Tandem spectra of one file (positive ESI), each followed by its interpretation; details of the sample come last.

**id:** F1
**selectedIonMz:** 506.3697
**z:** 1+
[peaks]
84.045 / 999 <C4H6NO+>; 144.066 / 315 <C6H10NO3+>
336.290 / 267; 414.322 / 254 <C23H44NO5+ (loss of C3H8O3)>
126.055 / 253 <C6H8NO2+>; 96.045 / 216 <C5H6NO+>
348.291 / 84; 396.312 / 75 <C23H42NO4+ (loss of C3H10O4)>
ID: C26H52NO8+; most likely C26H51NO8 as [M+H]+. No structure assigned. Likely class: Organooxygen compounds. Estimated probability 0.91. Retention 12.3 min.

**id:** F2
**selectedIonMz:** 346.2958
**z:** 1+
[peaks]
328.285 / 999 <C19H38NO3+ (loss of H2O)>; 92.071 / 714 <C3H10NO2+>
74.060 / 420 <C3H8NO+>; 310.274 / 222 <C19H36NO2+ (loss of 2 H2O)>
346.296 / 167 <C19H40NO4+ precursor>; 240.269 / 117 <C16H34N+ (loss of C3H6O4)>
102.055 / 85 <C4H8NO2+>; 83.086 / 42 <C6H11+>
ID: C19H40NO4+; most likely C19H39NO4 as [M+H]+. No structure assigned. Likely class: Fatty Acyls. Estimated probability 0.99. Retention 12.7 min.
Chance of each structure for C19H39NO4 [M+H]+: CCCCCCCCCCCCCCC(O)C(=O)NC(CO)CO (in silico) (0.16); other (0.84)

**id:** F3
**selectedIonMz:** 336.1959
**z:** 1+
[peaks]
200.071 / 999 <C12H10NO2+ (loss of C10H16)>; 336.196 / 941 <C22H26NO2+ precursor>
214.087 / 166 <C13H12NO2+ (loss of C9H14)>; 228.102 / 62 <C14H14NO2+ (loss of C8H12)>
254.118 / 60 <C16H16NO2+ (loss of C6H10)>; 226.087 / 44 <C14H12NO2+ (loss of C8H14)>
ID: Composition C22H26NO2+; not identified further. Estimated probability 1.00. Retention 12.7 min.

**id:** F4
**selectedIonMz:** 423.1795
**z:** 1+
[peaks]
423.181 / 999 <C25H27O6+ precursor>; 119.086 / 262 <C9H11+>
159.117 / 247 <C12H15+>; 201.128 / 215 <C14H17O+>
133.101 / 133 <C10H13+>; 81.070 / 125 <C6H9+>
395.186 / 125 <C24H27O5+ (loss of CO)>; 221.045 / 111 <C11H9O5+>
95.086 / 102 <C7H11+>; 173.133 / 102 <C13H17+>
105.070 / 101 <C8H9+>; 145.102 / 98 <C11H13+>
203.144 / 98 <C14H19O+>; 107.086 / 97 <C8H11+>
93.070 / 95 <C7H9+>; 121.101 / 89 <C9H13+>
131.086 / 89 <C10H11+>; 109.101 / 80 <C8H13+>
ID: Best ion formula, uncertain: C25H27O6+. Estimated probability 0.78. Retention 12.7 min.

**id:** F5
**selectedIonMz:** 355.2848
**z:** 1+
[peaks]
81.070 / 999 <C6H9+>; 95.086 / 963 <C7H11+>
355.285 / 822 <C21H39O4+ precursor>; 109.101 / 568 <C8H13+>
71.086 / 483 <C5H11+>; 83.086 / 466 <C6H11+>
97.101 / 386 <C7H13+>; 123.117 / 273 <C9H15+>
141.128 / 219 <C9H17O+>; 155.143 / 212 <C10H19O+>
245.227 / 206 <C18H29+ (loss of C3H10O4)>; 93.070 / 204 <C7H9+>
107.086 / 200 <C8H11+>; 121.101 / 196 <C9H13+>
263.237 / 195 <C18H31O+ (loss of C3H8O3)>; 85.101 / 185 <C6H13+>
133.101 / 178 <C10H13+>; 119.086 / 176 <C9H11+>
ID: C21H39O4+; most likely C21H38O4 as [M+H]+. No structure assigned. Likely class: Fatty Acyls. Estimated probability 0.95. Retention 12.7 min.

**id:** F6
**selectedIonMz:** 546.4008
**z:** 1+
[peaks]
89.060 / 999; 133.086 / 675
121.065 / 455 <C8H9O+>; 71.086 / 397 <C5H11+>
291.232 / 344 <C19H31O2+>; 85.101 / 274 <C6H13+>
247.206 / 252 <C17H27O+>; 165.091 / 252 <C10H13O2+>
403.234 / 236 <C20H35O8+ (loss of C9H21N)>; 276.269 / 214 <C19H34N+>
529.375 / 203 <C29H53O8+ (loss of NH3)>; 177.113 / 196
209.118 / 134 <C12H17O3+>; 147.081 / 132 <C10H11O+>
93.070 / 115 <C7H9+>; 87.044 / 113 <C4H7O2+>
447.347 / 103 <C28H47O4+ (loss of CH9NO4)>; 91.054 / 89 <C7H7+>
ID: Composition C29H56NO8+; not identified further. Likely class: Benzene and substituted derivatives. Estimated probability 1.00. Retention 12.9 min.

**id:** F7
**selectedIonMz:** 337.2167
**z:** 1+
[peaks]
337.216 / 999 <C23H29O2+ precursor>; 215.107 / 683 <C14H15O2+ (loss of C9H14)>
121.101 / 641 <C9H13+>; 95.086 / 435 <C7H11+>
109.101 / 379 <C8H13+>; 229.123 / 273 <C15H17O2+ (loss of C8H12)>
81.070 / 271 <C6H9+>; 107.086 / 244 <C8H11+>
93.070 / 237 <C7H9+>; 319.205 / 232 <C23H27O+ (loss of H2O)>
119.086 / 165 <C9H11+>; 267.138 / 142 <C18H19O2+ (loss of C5H10)>
83.086 / 135 <C6H11+>; 135.117 / 125 <C10H15+>
105.070 / 124 <C8H9+>; 133.101 / 117 <C10H13+>
147.117 / 115 <C11H15+ (loss of C12H14O2)>; 123.117 / 110 <C9H15+>
ID: Composition C23H29O2+; not identified further. Estimated probability 0.98. Retention 12.9 min.

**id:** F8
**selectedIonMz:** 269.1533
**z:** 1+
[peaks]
269.154 / 999 <C18H21O2+ precursor>; 227.107 / 572 <C15H15O2+ (loss of C3H6)>
198.104 / 440 <C14H14O+•>; 81.070 / 291 <C6H9+ (loss of C12H12O2)>
199.112 / 289 <C14H15O+ (loss of C4H6O)>; 95.086 / 276 <C7H11+ (loss of C11H10O2)>
107.085 / 236 <C8H11+ (loss of C10H10O2)>; 109.101 / 235 <C8H13+ (loss of C10H8O2)>
226.099 / 174 <C15H14O2+•>; 212.083 / 169 <C14H12O2+•>
197.097 / 165 <C14H13O+ (loss of C4H8O)>; 121.101 / 155 <C9H13+ (loss of C9H8O2)>
123.080 / 155 <C8H11O+ (loss of C10H10O)>; 93.070 / 147 <C7H9+ (loss of C11H12O2)>
187.112 / 146 <C13H15O+ (loss of C5H6O)>; 211.076 / 139 <C14H11O2+ (loss of C4H10)>
171.117 / 132 <C13H15+ (loss of C5H6O2)>; 209.096 / 126 <C15H13O+ (loss of C3H8O)>
ID: Composition C18H21O2+; not identified further. Estimated probability 0.99. Retention 12.9 min.

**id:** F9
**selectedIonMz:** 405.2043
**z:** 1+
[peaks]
405.204 / 999 <C24H30NaO4+ precursor>; 269.078 / 100 <C14H14NaO4+ (loss of C10H16)>
361.214 / 86 <C23H30NaO2+ (loss of CO2)>; 81.070 / 60 <C6H9+>
95.086 / 51 <C7H11+>; 109.101 / 43 <C8H13+>
107.086 / 41 <C8H11+>; 123.080 / 40 <C8H11O+>
93.070 / 34 <C7H9+>; 347.257 / 34
121.101 / 34 <C9H13+>; 123.117 / 33 <C9H15+>
105.070 / 33 <C8H9+>; 119.086 / 31 <C9H11+>
133.102 / 29 <C10H13+>; 135.117 / 15 <C10H15+>
347.141 / 14; 159.117 / 13 <C12H15+>
ID: Composition C24H30NaO4+; not identified further. Another ion of the same compound would help confirm this. Estimated probability 0.94. Retention 12.9 min.

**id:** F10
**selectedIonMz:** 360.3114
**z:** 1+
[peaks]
342.301 / 999 <C20H40NO3+ (loss of H2O)>; 92.071 / 724 <C3H10NO2+>
74.060 / 470 <C3H8NO+>; 360.312 / 207 <C20H42NO4+ precursor>
324.290 / 175 <C20H38NO2+ (loss of 2 H2O)>; 254.284 / 108 <C17H36N+ (loss of C3H6O4)>
102.055 / 74 <C4H8NO2+>; 314.222 / 44
ID: C20H42NO4+; most likely C20H41NO4 as [M+H]+. No structure assigned. Estimated probability 0.99. Retention 13.1 min.

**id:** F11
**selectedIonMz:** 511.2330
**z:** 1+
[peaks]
343.118 / 999 <C19H19O6+ (loss of C10H16O2)>; 151.112 / 770 <C10H15O+>
475.212 / 686 <C29H31O6+ (loss of 2 H2O)>; 339.124 / 379 <C20H19O5+ (loss of C9H16O3)>
184.074 / 282 <C9H12O4+•>; 493.223 / 247 <C29H33O7+ (loss of H2O)>
405.172 / 162 <C25H25O5+ (loss of C4H10O3)>; 109.101 / 142 <C8H13+>
107.086 / 121 <C8H11+>; 95.086 / 108 <C7H11+>
287.054 / 98 <C15H11O6+>; 283.061 / 96 <C16H11O5+>
81.070 / 96 <C6H9+>; 127.112 / 91 <C8H15O+>
119.086 / 87 <C9H11+>; 86.097 / 85
121.101 / 74 <C9H13+>; 147.117 / 71 <C11H15+>
ID: Best ion formula, uncertain: C29H35O8+. Estimated probability 0.83. Retention 13.1 min.

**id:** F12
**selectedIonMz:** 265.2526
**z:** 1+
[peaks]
265.253 / 999 <C18H33O+ precursor>; 95.086 / 591 <C7H11+ (loss of C11H22O)>
81.070 / 565 <C6H9+ (loss of C12H24O)>; 83.086 / 512 <C6H11+ (loss of C12H22O)>
247.242 / 479 <C18H31+ (loss of H2O)>; 97.101 / 413 <C7H13+ (loss of C11H20O)>
121.101 / 379 <C9H13+ (loss of C9H20O)>; 109.101 / 369 <C8H13+ (loss of C10H20O)>
135.117 / 342 <C10H15+ (loss of C8H18O)>; 93.070 / 268 <C7H9+ (loss of C11H24O)>
107.086 / 251 <C8H11+ (loss of C10H22O)>; 149.133 / 214 <C11H17+ (loss of C7H16O)>
111.117 / 170 <C8H15+ (loss of C10H18O)>; 79.055 / 159 <C6H7+ (loss of C12H26O)>
123.117 / 153 <C9H15+ (loss of C9H18O)>; 163.148 / 140 <C12H19+ (loss of C6H14O)>
97.065 / 108 <C6H9O+ (loss of C12H24)>; 177.164 / 103 <C13H21+ (loss of C5H12O)>
ID: Composition C18H33O+; not identified further. Estimated probability 1.00. Retention 13.2 min.

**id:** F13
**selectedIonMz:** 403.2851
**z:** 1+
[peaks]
403.283 / 999 <C25H39O4+ precursor>; 95.086 / 443 <C7H11+>
93.070 / 375 <C7H9+>; 105.070 / 361 <C8H9+>
81.070 / 353 <C6H9+>; 119.086 / 351 <C9H11+>
91.054 / 329 <C7H7+>; 311.237 / 323 <C22H31O+ (loss of C3H8O3)>
107.086 / 298 <C8H11+>; 131.086 / 293 <C10H11+>
133.101 / 292 <C10H13+>; 145.102 / 278 <C11H13+>
121.101 / 274 <C9H13+>; 293.226 / 263 <C22H29+ (loss of C3H10O4)>
79.054 / 234 <C6H7+>; 109.101 / 230 <C8H13+>
147.117 / 203 <C11H15+>; 143.086 / 188 <C11H11+>
ID: Composition C25H39O4+; not identified further. Estimated probability 1.00. Retention 13.2 min.

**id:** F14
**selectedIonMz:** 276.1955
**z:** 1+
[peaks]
276.196 / 999 <C17H26NO2+ precursor>; 124.039 / 524 <C6H6NO2+ (loss of C11H20)>
138.055 / 223 <C7H8NO2+ (loss of C10H18)>; 166.086 / 95 <C9H12NO2+ (loss of C8H14)>
192.102 / 83 <C11H14NO2+ (loss of C6H12)>; 152.071 / 77 <C8H10NO2+ (loss of C9H16)>
164.071 / 26 <C9H10NO2+ (loss of C8H16)>; 180.103 / 22 <C10H14NO2+ (loss of C7H12)>
ID: Composition C17H26NO2+; not identified further. Estimated probability 1.00. Retention 13.2 min.

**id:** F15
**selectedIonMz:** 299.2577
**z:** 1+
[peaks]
145.101 / 999 <C11H13+ (loss of C7H22O3)>; 253.196 / 433
197.133 / 221; 131.086 / 210 <C10H11+ (loss of C8H24O3)>
95.086 / 180 <C7H11+>; 155.086 / 179
171.117 / 178; 211.149 / 176
109.101 / 133 <C8H13+ (loss of C10H22O3)>; 121.101 / 124 <C9H13+ (loss of C9H22O3)>
159.117 / 115 <C12H15+ (loss of C6H20O3)>; 81.070 / 111 <C6H9+>
169.102 / 107; 183.117 / 103
147.117 / 102 <C11H15+ (loss of C7H20O3)>; 133.101 / 87 <C10H13+ (loss of C8H22O3)>
157.102 / 86; 143.086 / 82
ID: Composition C18H35O3+; not identified further. Estimated probability 1.00. Retention 13.4 min.
Chance of each structure for C18H34O3 [M+H]+: 10-Oxooctadecanoic acid, CCCCCCCCC(=O)CCCCCCCCC(=O)O (0.09); FA 18:1+1O, CCCCCCCCC1OC1CCCCCCCC(=O)O (0.06); other (0.85)

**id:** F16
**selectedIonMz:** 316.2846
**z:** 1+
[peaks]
316.285 / 999 <C18H38NO3+ precursor>; 228.269 / 389 <C15H34N+ (loss of C3H4O3)>
188.116 / 148; 298.274 / 143 <C18H36NO2+ (loss of H2O)>
85.101 / 139 <C6H13+>; 71.086 / 122 <C5H11+>
270.194 / 93; 187.112 / 73
271.206 / 52; 95.086 / 45 <C7H11+>
81.070 / 39 <C6H9+>; 175.112 / 36
252.183 / 35; 83.086 / 22 <C6H11+>
109.101 / 22 <C8H13+>; 121.101 / 20 <C9H13+ (loss of C9H25NO3)>
147.081 / 18; 149.096 / 18 <C10H13O+ (loss of C8H25NO2)>
ID: Composition C18H38NO3+; not identified further. Estimated probability 0.99. Retention 13.4 min.
Chance of each structure for C18H34O3 [M+NH4]+: methyl 2-tetradecyloxirane-2-carboxylate, CCCCCCCCCCCCCCC1(C(=O)OC)CO1 (0.21); other (0.79)

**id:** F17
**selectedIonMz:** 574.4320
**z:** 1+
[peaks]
89.060 / 999; 133.086 / 631
121.065 / 441 <C8H9O+>; 85.101 / 280 <C6H13+>
319.263 / 278; 403.234 / 278 <C20H35O8+ (loss of C11H25N)>
165.091 / 265 <C10H13O2+>; 275.237 / 218 <C19H31O+>
71.086 / 202 <C5H11+>; 557.407 / 194 <C31H57O8+ (loss of NH3)>
177.112 / 190; 147.081 / 130 <C10H11O+>
209.117 / 129 <C12H17O3+>; 93.070 / 111 <C7H9+>
87.044 / 103 <C4H7O2+>; 447.349 / 96 <C28H47O4+ (loss of C3H13NO4)>
119.086 / 79 <C9H11+>; 95.086 / 70 <C7H11+>
ID: C31H60NO8+; most likely C31H56O8 as [M+NH4]+. No structure assigned. Estimated probability 0.96. Retention 13.5 min.
Chance of each structure for C31H56O8 [M+NH4]+: CCCCCCCCCCCc1ccc(OCCOCCOCCOCCOCCOCCOCCO)cc1 (in silico) (0.15); other (0.85)

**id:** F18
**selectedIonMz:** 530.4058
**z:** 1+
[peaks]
89.060 / 999; 121.065 / 849 <C8H9O+>
133.086 / 639; 359.207 / 634 <C18H31O7+ (loss of C11H25N)>
165.091 / 475 <C10H13O2+>; 257.081 / 365
319.263 / 324; 85.102 / 282 <C6H13+>
394.166 / 254; 513.379 / 243 <C29H53O7+ (loss of NH3)>
71.086 / 224 <C5H11+>; 177.113 / 222
93.070 / 184 <C7H9+>; 209.118 / 173 <C12H17O3+>
275.236 / 164; 447.346 / 134 <C28H47O4+ (loss of CH9NO3)>
147.081 / 112 <C10H11O+>; 91.054 / 97 <C7H7+>
ID: C29H56NO7+; most likely C29H52O7 as [M+NH4]+. No structure assigned. Estimated probability 0.98. Retention 13.6 min.

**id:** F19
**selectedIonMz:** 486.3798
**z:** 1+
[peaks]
315.180 / 999 <C16H27O6+ (loss of C11H25N)>; 121.065 / 775 <C8H9O+>
89.060 / 725; 133.086 / 498
165.091 / 463 <C10H13O2+>; 85.101 / 275 <C6H13+>
209.117 / 237 <C12H17O3+>; 93.070 / 192 <C7H9+>
71.086 / 182 <C5H11+>; 469.353 / 147 <C27H49O6+ (loss of NH3)>
177.112 / 112; 275.237 / 102
319.263 / 101; 147.080 / 92 <C10H11O+>
447.347 / 80; 95.086 / 77 <C7H11+>
105.070 / 65 <C8H9+>; 109.101 / 62 <C8H13+>
ID: Composition C27H52NO6+; not identified further. Estimated probability 0.95. Retention 13.6 min.

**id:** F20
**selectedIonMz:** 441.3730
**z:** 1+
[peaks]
81.070 / 999 <C6H9+>; 99.081 / 804 <C6H11O+>
95.086 / 511 <C7H11+>; 109.101 / 463 <C8H13+>
107.086 / 407 <C8H11+>; 121.101 / 367 <C9H13+>
133.101 / 318 <C10H13+>; 119.086 / 303 <C9H11+>
161.133 / 260 <C12H17+>; 93.070 / 257 <C7H9+>
123.117 / 244 <C9H15+>; 135.117 / 236 <C10H15+>
147.117 / 230 <C11H15+>; 423.367 / 228
189.164 / 218 <C14H21+>; 159.117 / 199 <C12H15+>
123.042 / 188; 297.258 / 186 <C22H33+ (loss of C8H16O2)>
ID: Composition C30H49O2+; not identified further. Estimated probability 1.00. Retention 13.7 min.

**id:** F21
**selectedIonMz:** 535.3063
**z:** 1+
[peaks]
517.296 / 999 <C33H41O5+ (loss of H2O)>; 381.171 / 614 <C23H25O5+ (loss of C10H18O)>
309.112 / 489 <C19H17O4+>; 445.237 / 488 <C29H33O4+ (loss of C4H10O2)>
399.181 / 300 <C23H27O6+ (loss of C10H16)>; 81.070 / 261 <C6H9+>
107.086 / 196 <C8H11+>; 99.081 / 195 <C6H11O+>
95.086 / 183 <C7H11+>; 133.102 / 173 <C10H13+>
421.223 / 167; 123.117 / 163 <C9H15+>
123.081 / 161 <C8H11O+>; 121.102 / 152 <C9H13+>
109.102 / 151 <C8H13+>; 257.082 / 148 <C15H13O4+>
119.086 / 147 <C9H11+>; 147.117 / 127 <C11H15+>
ID: Best ion formula, uncertain: C33H43O6+. Estimated probability 0.57. Retention 13.7 min.

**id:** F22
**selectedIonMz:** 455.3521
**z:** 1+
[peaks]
455.354 / 999 <C30H47O3+ precursor>; 207.175 / 521
229.159 / 451 <C16H21O+>; 437.343 / 236 <C30H45O2+ (loss of H2O)>
189.164 / 227 <C14H21+>; 233.154 / 198 <C15H21O2+>
95.086 / 169 <C7H11+>; 247.170 / 165 <C16H23O2+>
133.101 / 162 <C10H13+>; 121.101 / 160 <C9H13+>
107.086 / 156 <C8H11+>; 135.117 / 145 <C10H15+>
81.070 / 134 <C6H9+>; 109.101 / 130 <C8H13+>
119.086 / 124 <C9H11+>; 147.117 / 114 <C11H15+>
93.070 / 109 <C7H9+>; 215.144 / 97 <C15H19O+>
ID: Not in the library, but it fragments like 22-Hydoxy-2-hopen-1-one (CC(C)(O)C1CCC2(C)C1CCC1(C)C2CCC2C3(C)C(=O)C=CC(C)(C)C3CCC21C) offset by +13.9793 = +O -H2. So [M+H]+ of C30H46O3. The scaffold is a hypothesis. Retention 13.7 min.

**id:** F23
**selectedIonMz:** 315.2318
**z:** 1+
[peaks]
315.232 / 999 <C21H31O2+ precursor>; 93.070 / 123 <C7H9+>
149.133 / 105 <C11H17+ (loss of C10H14O2)>; 107.086 / 100 <C8H11+>
83.086 / 83 <C6H11+>; 81.070 / 78 <C6H9+>
121.101 / 75 <C9H13+ (loss of C12H18O2)>; 95.086 / 75 <C7H11+>
105.070 / 65 <C8H9+>; 145.102 / 63 <C11H13+ (loss of C10H18O2)>
187.112 / 63 <C13H15O+ (loss of C8H16O)>; 143.086 / 53 <C11H11+ (loss of C10H20O2)>
157.102 / 50 <C12H13+ (loss of C9H18O2)>; 131.086 / 46 <C10H11+ (loss of C11H20O2)>
119.086 / 45 <C9H11+ (loss of C12H20O2)>; 133.102 / 39 <C10H13+ (loss of C11H18O2)>
147.117 / 38 <C11H15+ (loss of C10H16O2)>; 91.054 / 38 <C7H7+>
ID: Composition C21H31O2+; not identified further. Estimated probability 0.99. Retention 13.8 min.

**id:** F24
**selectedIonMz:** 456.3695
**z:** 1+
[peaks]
271.154 / 999 <C14H23O5+ (loss of C12H27N)>; 121.065 / 699 <C8H9O+>
89.060 / 414; 165.091 / 358 <C10H13O2+>
71.086 / 256 <C5H11+>; 85.101 / 226 <C6H13+>
133.086 / 203; 93.070 / 146 <C7H9+>
209.118 / 103 <C12H17O3+>; 447.348 / 101
91.055 / 61 <C7H7+>; 177.113 / 55
95.049 / 51 <C6H7O+>; 147.081 / 50 <C10H11O+>
ID: C26H50NO5+; most likely C26H46O5 as [M+NH4]+. No structure assigned. Estimated probability 0.97. Retention 13.9 min.

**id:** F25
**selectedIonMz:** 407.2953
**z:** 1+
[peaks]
407.294 / 999 <C28H39O2+ precursor>; 199.112 / 498 <C14H15O+>
237.128 / 370 <C17H17O+ (loss of C11H22O)>; 265.159 / 280 <C19H21O+ (loss of C9H18O)>
389.285 / 215 <C28H37O+ (loss of H2O)>; 83.086 / 207 <C6H11+>
281.153 / 205 <C19H21O2+ (loss of C9H18)>; 263.143 / 149 <C19H19O+ (loss of C9H20O)>
173.096 / 142 <C12H13O+>; 107.086 / 115 <C8H11+>
95.086 / 114 <C7H11+>; 183.117 / 108 <C14H15+>
227.144 / 102 <C16H19O+ (loss of C12H20O)>; 81.070 / 101 <C6H9+>
109.101 / 82 <C8H13+>; 93.070 / 76 <C7H9+>
225.128 / 75 <C16H17O+ (loss of C12H22O)>; 209.133 / 73 <C16H17+ (loss of C12H22O2)>
ID: Composition C28H39O2+; not identified further. Estimated probability 0.97. Retention 13.9 min.

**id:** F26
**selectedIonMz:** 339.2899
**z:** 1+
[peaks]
339.290 / 999 <C21H39O3+ precursor>; 95.086 / 282 <C7H11+>
81.070 / 272 <C6H9+>; 83.086 / 271 <C6H11+>
97.101 / 197 <C7H13+>; 109.101 / 184 <C8H13+>
121.101 / 173 <C9H13+>; 93.070 / 147 <C7H9+>
135.117 / 140 <C10H15+>; 107.086 / 99 <C8H11+>
79.055 / 76 <C6H7+>; 149.133 / 68 <C11H17+ (loss of C10H22O3)>
71.086 / 67 <C5H11+>; 111.117 / 64 <C8H15+>
123.117 / 61 <C9H15+>; 265.252 / 59 <C18H33O+ (loss of C3H6O2)>
97.065 / 58 <C6H9O+>; 85.101 / 44 <C6H13+>
ID: C21H39O3+; most likely C21H40O4 as [M+H-H2O]+. No structure assigned. Likely class: Glycerolipids. Estimated probability 0.97. Retention 14.0 min.

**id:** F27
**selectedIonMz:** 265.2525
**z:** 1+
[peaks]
265.252 / 999 <C18H33O+ precursor>; 95.086 / 750 <C7H11+ (loss of C11H22O)>
121.101 / 588 <C9H13+ (loss of C9H20O)>; 81.070 / 550 <C6H9+ (loss of C12H24O)>
83.086 / 539 <C6H11+ (loss of C12H22O)>; 109.102 / 506 <C8H13+ (loss of C10H20O)>
107.086 / 431 <C8H11+ (loss of C10H22O)>; 135.117 / 406 <C10H15+ (loss of C8H18O)>
93.070 / 339 <C7H9+ (loss of C11H24O)>; 97.065 / 260 <C6H9O+ (loss of C12H24)>
247.242 / 257 <C18H31+ (loss of H2O)>; 123.081 / 237 <C8H11O+ (loss of C10H22)>
159.117 / 236; 161.096 / 145
123.117 / 140 <C9H15+ (loss of C9H18O)>; 97.102 / 136 <C7H13+ (loss of C11H20O)>
79.055 / 135 <C6H7+ (loss of C12H26O)>; 119.086 / 126 <C9H11+ (loss of C9H22O)>
ID: Composition C18H33O+; not identified further. Likely class: Fatty Acyls. Estimated probability 1.00. Retention 14.1 min.

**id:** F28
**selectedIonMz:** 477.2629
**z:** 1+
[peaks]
477.264 / 999 <C30H37O5+ precursor>; 275.092 / 532 <C15H15O5+>
273.076 / 298 <C15H13O5+>; 459.254 / 163 <C30H35O4+ (loss of H2O)>
231.066 / 95 <C13H11O4+>; 299.091 / 88 <C17H15O5+ (loss of C13H22)>
81.070 / 81 <C6H9+>; 109.101 / 80 <C8H13+>
95.086 / 80 <C7H11+>; 259.097 / 72 <C15H15O4+>
107.086 / 65 <C8H11+>; 121.102 / 64 <C9H13+>
147.117 / 62 <C11H15+>; 119.086 / 56 <C9H11+>
105.070 / 56 <C8H9+>; 133.101 / 52 <C10H13+>
93.070 / 47 <C7H9+>; 258.053 / 44
ID: Formula only (level 4): ion C30H37O5+; adduct uncertain. Retention 14.1 min.

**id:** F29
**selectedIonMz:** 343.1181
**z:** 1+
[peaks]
343.118 / 999 <C19H19O6+ precursor>; 287.055 / 317 <C15H11O6+ (loss of C4H8)>
301.070 / 127 <C16H13O6+ (loss of C3H6)>; 259.060 / 55 <C14H11O5+ (loss of C5H8O)>
213.055 / 19 <C13H9O3+ (loss of C6H10O3)>; 233.044 / 18 <C12H9O5+ (loss of C7H10O)>
275.056 / 15 <C14H11O6+ (loss of C5H8)>; 95.086 / 15 <C7H11+>
ID: Composition C19H19O6+; not identified further. Estimated probability 0.98. Retention 14.1 min.

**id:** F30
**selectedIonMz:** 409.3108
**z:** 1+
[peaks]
409.310 / 999 <C28H41O2+ precursor>; 283.169 / 207 <C19H23O2+ (loss of C9H18)>
81.070 / 151 <C6H9+>; 95.086 / 112 <C7H11+>
391.301 / 109 <C28H39O+ (loss of H2O)>; 109.102 / 108 <C8H13+>
123.117 / 88 <C9H15+>; 273.076 / 56
107.086 / 55 <C8H11+>; 89.060 / 54
93.070 / 51 <C7H9+>; 83.086 / 50 <C6H11+>
133.102 / 50 <C10H13+>; 267.174 / 48 <C19H23O+ (loss of C9H18O)>
175.148 / 46 <C13H19+>; 147.117 / 46 <C11H15+>
119.086 / 45 <C9H11+>; 123.081 / 42 <C8H11O+>
ID: Best ion formula, uncertain: C28H41O2+. Possibly formed in the source. Estimated probability 0.88. Retention 14.3 min.

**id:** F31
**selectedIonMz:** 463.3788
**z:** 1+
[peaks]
139.076 / 999 <C8H11O2+>; 127.076 / 346 <C7H11O2+>
445.368 / 304 <C29H49O3+ (loss of H2O)>; 71.086 / 207 <C5H11+>
85.101 / 121 <C6H13+>; 463.376 / 115 <C29H51O4+ precursor>
109.102 / 115 <C8H13+>; 417.376 / 113
83.086 / 108 <C6H11+>; 95.086 / 102 <C7H11+>
81.070 / 95 <C6H9+>; 125.060 / 88 <C7H9O2+>
123.081 / 87 <C8H11O+>; 109.065 / 70 <C7H9O+>
151.076 / 70 <C9H11O2+>; 177.091 / 64 <C11H13O2+>
183.125 / 50; 319.233 / 50
ID: Composition C29H51O4+; not identified further. Estimated probability 0.99. Retention 15.2 min.

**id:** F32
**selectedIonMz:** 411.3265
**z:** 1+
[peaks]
173.097 / 999 <C12H13O+>; 191.107 / 831 <C12H15O2+>
411.327 / 420 <C28H43O2+ precursor>; 175.112 / 326 <C12H15O+>
393.317 / 314 <C28H41O+ (loss of H2O)>; 145.102 / 90 <C11H13+>
109.102 / 81 <C8H13+>; 123.042 / 74
81.070 / 66 <C6H9+>; 95.085 / 62 <C7H11+>
121.101 / 61 <C9H13+>; 217.810 / 60
120.153 / 59; 177.926 / 58
189.127 / 57 <C13H17O+>
ID: Composition C28H43O2+; not identified further. Likely class: Steroids and steroid derivatives. Estimated probability 1.00. Retention 15.4 min.

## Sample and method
Species: Solanum lycopersicum
Instrument: Q Exactive
This injection: method: Scherzo column, positive ESI, Q Exactive; material: Surface; extract: moist swab (50% ethanol)
Dataset: Tomato Endophyte Positive Mode
Keywords: Tomato, Endophyte
